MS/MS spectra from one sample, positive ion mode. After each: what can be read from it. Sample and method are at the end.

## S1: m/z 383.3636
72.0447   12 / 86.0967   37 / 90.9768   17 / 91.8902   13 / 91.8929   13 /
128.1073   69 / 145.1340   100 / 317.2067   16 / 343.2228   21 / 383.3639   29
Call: Ion C23H47N2O2+, likely [M+H]+ of C23H46N2O2; structure open. Observed at 378 s.
Chance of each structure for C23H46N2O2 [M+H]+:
  CCCCCCCCCCCCCCCC(=O)NCCCCCNC(C)=O (in silico) (0.19)
  none of these (0.81)
Fragment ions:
  383.3639: precursor
  145.1340: C7H17N2O+
  128.1073: C7H14NO+
  86.0967: C5H12N+
  72.0447: C3H6NO+

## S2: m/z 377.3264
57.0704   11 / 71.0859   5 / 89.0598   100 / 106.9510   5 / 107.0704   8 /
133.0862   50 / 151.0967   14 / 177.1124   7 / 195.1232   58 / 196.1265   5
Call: Ion C21H45O5+, likely [M+H]+ of C21H44O5; structure open. Likely class: Organooxygen compounds. Observed at 381 s.
Chance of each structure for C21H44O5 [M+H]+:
  2-[2-[2-(2-tridecoxyethoxy)ethoxy]ethoxy]ethanol, CCCCCCCCCCCCCOCCOCCOCCOCCO (0.46)
  2-[2-[2-[2-(11-methyldodecoxy)ethoxy]ethoxy]ethoxy]ethanol, CC(C)CCCCCCCCCCOCCOCCOCCOCCO (0.03)
  none of these (0.51)
Fragment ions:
  195.1232: C8H19O5+
  151.0967: C6H15O4+
  107.0704: C4H11O3+
  71.0859: C5H11+
  57.0704: C4H9+

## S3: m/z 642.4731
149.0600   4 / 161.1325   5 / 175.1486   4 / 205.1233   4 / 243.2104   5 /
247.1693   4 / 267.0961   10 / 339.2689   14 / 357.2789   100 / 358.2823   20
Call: Unassigned. Observed at 381 s.

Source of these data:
Organism or sample type: Homo sapiens
MS platform: Q Exactive
Study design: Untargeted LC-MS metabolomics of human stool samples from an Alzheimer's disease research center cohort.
Material: stool
Data set: U19 Stanford ADRC Samples
Repository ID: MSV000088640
